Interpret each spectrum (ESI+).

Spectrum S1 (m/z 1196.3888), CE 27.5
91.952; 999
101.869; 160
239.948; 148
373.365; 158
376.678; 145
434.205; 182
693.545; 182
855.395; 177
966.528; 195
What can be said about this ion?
No confident match or formula. tR 697 s.

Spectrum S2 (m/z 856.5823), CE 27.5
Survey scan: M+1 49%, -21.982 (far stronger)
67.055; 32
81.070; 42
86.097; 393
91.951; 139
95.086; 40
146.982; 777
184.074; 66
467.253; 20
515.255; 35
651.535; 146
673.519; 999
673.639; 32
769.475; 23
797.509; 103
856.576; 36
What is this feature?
Ion C48H84NNaO8P+, likely [M+Na]+ of C48H84NO8P; structure open. Likely class: Glycerophospholipids. Confidence 0.90. tR 596 s.
Fragment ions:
  81.070 C6H9+
  86.097 C5H12N+
  146.982 C2H5NaO4P+
  797.509 C45H75NaO8P+
  856.576 C48H84NNaO8P+ (precursor)

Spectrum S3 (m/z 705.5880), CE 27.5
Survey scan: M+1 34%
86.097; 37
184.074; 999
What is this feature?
Ion formula C39H82N2O6P+; adduct and structure open. Likely class: Sphingolipids. Confidence 1.00. tR 548 s.
Fragment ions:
  184.074 C5H15NO4P+

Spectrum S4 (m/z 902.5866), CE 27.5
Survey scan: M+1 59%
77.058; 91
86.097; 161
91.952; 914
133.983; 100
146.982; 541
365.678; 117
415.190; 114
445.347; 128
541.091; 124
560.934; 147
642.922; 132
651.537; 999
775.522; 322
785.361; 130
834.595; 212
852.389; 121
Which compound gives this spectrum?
Not annotated. tR 762 s.

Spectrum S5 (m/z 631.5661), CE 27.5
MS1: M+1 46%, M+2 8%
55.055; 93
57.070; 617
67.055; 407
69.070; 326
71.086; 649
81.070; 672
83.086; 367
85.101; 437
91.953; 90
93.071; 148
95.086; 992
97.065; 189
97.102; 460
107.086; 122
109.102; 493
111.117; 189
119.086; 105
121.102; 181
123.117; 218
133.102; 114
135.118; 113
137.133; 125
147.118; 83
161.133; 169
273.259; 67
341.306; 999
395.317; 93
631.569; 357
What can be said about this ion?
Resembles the [M+H-H2O]+ spectrum of DG 34:1 (m/z 577.5190); the precursor differs by +C4H6. (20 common, 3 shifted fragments) Ion formula C41H75O4+. The link is tentative. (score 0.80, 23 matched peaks). tR 740 s.
Fragment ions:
  55.055 C4H7+
  57.070 C4H9+
  67.055 C5H7+
  69.070 C5H9+
  71.086 C5H11+
  81.070 C6H9+
  83.086 C6H11+
  85.101 C6H13+
  93.071 C7H9+
  95.086 C7H11+
  97.102 C7H13+
  107.086 C8H11+
  109.102 C8H13+
  111.117 C8H15+
  121.102 C9H13+
  123.117 C9H15+
  133.102 C10H13+
  135.118 C10H15+
  137.133 C10H17+
  147.118 C11H15+
  161.133 C12H17+
  631.569 C41H75O4+ (precursor)

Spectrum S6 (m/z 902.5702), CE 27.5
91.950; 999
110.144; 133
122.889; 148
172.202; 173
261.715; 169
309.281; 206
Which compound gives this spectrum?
No confident match or formula. tR 509 s.

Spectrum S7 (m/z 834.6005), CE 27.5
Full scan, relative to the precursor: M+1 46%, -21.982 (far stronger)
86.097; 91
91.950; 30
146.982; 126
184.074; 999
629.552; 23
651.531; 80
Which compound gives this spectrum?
[M+H]+ of PC 40:6, C48H84NO8P. Confidence 0.97. tR 663 s.
Fragment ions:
  86.097 C5H12N+
  184.074 C5H15NO4P+

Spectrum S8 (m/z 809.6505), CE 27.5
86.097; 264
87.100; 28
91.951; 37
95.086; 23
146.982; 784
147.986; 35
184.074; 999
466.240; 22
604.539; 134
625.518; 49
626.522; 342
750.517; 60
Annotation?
[M+H]+ of SM 42:4;O2, C47H89N2O6P. This ion alone may not settle the call. Confidence 0.91. tR 693 s.
Fragment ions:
  86.097 C5H12N+
  184.074 C5H15NO4P+

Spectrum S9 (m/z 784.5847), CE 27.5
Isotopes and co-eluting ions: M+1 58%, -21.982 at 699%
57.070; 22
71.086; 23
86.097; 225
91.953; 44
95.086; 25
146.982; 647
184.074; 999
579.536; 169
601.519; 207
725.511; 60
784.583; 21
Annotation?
Ion formula C42H84NNaO8P+; adduct and structure open. Likely class: Glycerophospholipids. Confidence 0.95. tR 755 s.
Fragment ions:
  86.097 C5H12N+
  146.982 C2H5NaO4P+
  725.511 C39H75NaO8P+
  784.583 C42H84NNaO8P+ (precursor)

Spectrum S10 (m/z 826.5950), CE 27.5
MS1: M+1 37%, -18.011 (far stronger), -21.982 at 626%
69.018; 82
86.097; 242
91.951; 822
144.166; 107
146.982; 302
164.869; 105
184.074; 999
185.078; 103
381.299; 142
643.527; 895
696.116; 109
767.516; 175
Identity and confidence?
Not annotated. tR 600 s.

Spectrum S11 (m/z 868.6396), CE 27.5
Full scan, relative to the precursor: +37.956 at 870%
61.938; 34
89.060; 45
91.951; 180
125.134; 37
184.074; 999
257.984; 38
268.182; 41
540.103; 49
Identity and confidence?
No annotation. tR 574 s.

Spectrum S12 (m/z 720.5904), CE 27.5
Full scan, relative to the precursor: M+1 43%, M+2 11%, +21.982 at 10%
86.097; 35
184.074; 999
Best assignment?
Ion formula C40H83NO7P+; adduct and structure open. Likely class: Glycerophospholipids. Confidence 1.00. tR 720 s.
Fragment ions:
  184.074 C5H15NO4P+

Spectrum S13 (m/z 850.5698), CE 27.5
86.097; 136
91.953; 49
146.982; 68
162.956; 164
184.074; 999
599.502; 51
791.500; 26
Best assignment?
[M+K]+ of PC 38:3, C46H86NO8P. This ion alone may not settle the call. Confidence 0.93. tR 738 s.
Fragment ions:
  86.097 C5H12N+
  162.956 C2H5KO4P+

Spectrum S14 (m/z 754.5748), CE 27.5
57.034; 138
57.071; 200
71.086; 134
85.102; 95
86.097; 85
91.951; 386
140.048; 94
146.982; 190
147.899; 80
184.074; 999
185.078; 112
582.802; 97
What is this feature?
Ion C43H81NO7P+, likely [M+H]+ of C43H80NO7P; structure open. Likely class: Glycerophospholipids. Confidence 1.00. tR 732 s.
Fragment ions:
  57.034 C3H5O+
  57.071 C4H9+
  71.086 C5H11+
  85.102 C6H13+
  86.097 C5H12N+
  140.048 C3H11NO3P+
  184.074 C5H15NO4P+

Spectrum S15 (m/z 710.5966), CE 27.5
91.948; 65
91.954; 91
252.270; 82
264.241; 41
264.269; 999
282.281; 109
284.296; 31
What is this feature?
Ion C42H80NO7+, likely [M+H-H2O]+ of C42H81NO8; structure open. Likely class: Sphingolipids. Confidence 0.96. tR 664 s.
Fragment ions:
  252.270 C17H34N+
  264.269 C18H34N+
  282.281 C18H36NO+

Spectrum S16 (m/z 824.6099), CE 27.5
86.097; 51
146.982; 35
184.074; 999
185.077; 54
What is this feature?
Ion formula C45H88NNaO8P+; adduct and structure open. This ion alone may not settle the call. Confidence 0.92. tR 797 s.
Fragment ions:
  86.097 C5H12N+

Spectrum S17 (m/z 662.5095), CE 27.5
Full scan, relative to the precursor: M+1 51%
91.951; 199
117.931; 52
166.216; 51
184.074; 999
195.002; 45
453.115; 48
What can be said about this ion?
Lipid: PC O-28:1 (C36H72NO7P, [M+H]+). Only the total of carbons and double bonds is known. tR 476 s.
Fragment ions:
  184.074 C5H15NO4P+

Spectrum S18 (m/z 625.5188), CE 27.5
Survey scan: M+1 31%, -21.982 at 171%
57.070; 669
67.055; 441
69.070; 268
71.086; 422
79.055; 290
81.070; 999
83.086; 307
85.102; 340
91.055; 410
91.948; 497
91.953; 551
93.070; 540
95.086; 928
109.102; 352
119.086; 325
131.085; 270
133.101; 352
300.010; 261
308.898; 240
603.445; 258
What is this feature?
Ion formula C39H70NaO4+; adduct and structure open. This ion alone may not settle the call. Confidence 0.98. tR 606 s.
Fragment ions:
  57.070 C4H9+
  67.055 C5H7+
  69.070 C5H9+
  71.086 C5H11+
  79.055 C6H7+
  81.070 C6H9+
  83.086 C6H11+
  85.102 C6H13+
  91.055 C7H7+
  93.070 C7H9+
  95.086 C7H11+
  109.102 C8H13+
  119.086 C9H11+
  131.085 C10H11+
  133.101 C10H13+

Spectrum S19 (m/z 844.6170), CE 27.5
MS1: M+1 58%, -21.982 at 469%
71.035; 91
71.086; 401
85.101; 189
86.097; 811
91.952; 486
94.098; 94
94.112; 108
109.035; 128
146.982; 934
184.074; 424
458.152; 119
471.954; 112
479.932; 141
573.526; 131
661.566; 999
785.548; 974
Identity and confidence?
[M+Na]+ of PC O-40:5, C48H88NO7P. This ion alone may not settle the call. Confidence 0.91. tR 802 s.
Fragment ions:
  71.086 C5H11+
  85.101 C6H13+
  86.097 C5H12N+
  146.982 C2H5NaO4P+
  785.548 C45H79NaO7P+

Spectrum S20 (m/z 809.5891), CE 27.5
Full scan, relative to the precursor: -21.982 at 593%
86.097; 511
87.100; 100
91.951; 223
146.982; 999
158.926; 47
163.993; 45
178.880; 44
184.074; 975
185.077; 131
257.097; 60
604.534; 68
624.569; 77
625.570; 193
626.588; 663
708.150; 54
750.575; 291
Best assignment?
No confident match or formula. tR 759 s.

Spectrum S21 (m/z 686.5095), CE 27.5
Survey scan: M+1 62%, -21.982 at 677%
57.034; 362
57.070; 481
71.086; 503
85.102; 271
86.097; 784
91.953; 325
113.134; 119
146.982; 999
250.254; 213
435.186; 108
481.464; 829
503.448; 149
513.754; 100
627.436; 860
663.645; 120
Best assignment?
Ion C36H74NNaO7P+, likely [M+Na]+ of C36H74NO7P; structure open. Likely class: Glycerophospholipids. Confidence 0.92. tR 486 s.
Fragment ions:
  57.034 C3H5O+
  57.070 C4H9+
  71.086 C5H11+
  85.102 C6H13+
  86.097 C5H12N+
  113.134 C8H17+
  146.982 C2H5NaO4P+
  481.464 C31H61O3+
  627.436 C33H65NaO7P+

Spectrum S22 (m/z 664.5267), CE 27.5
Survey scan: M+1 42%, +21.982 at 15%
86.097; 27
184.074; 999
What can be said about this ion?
[M+H]+ of PC O-28:0, C36H74NO7P. Confidence 0.99. tR 485 s.
Fragment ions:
  184.074 C5H15NO4P+

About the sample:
Organism or sample type: Mus musculus
MS platform: Thermo Q Exactive Orbitrap
Medium: linoleic acid-enriched diet
Material: blood plasma
Treatment: vehicle
Run details: chromatography: Reversed phase; Thermo Acclaim C30 (150 x 2.1mm,3um); diet: LA; sample source: Plasma
Title: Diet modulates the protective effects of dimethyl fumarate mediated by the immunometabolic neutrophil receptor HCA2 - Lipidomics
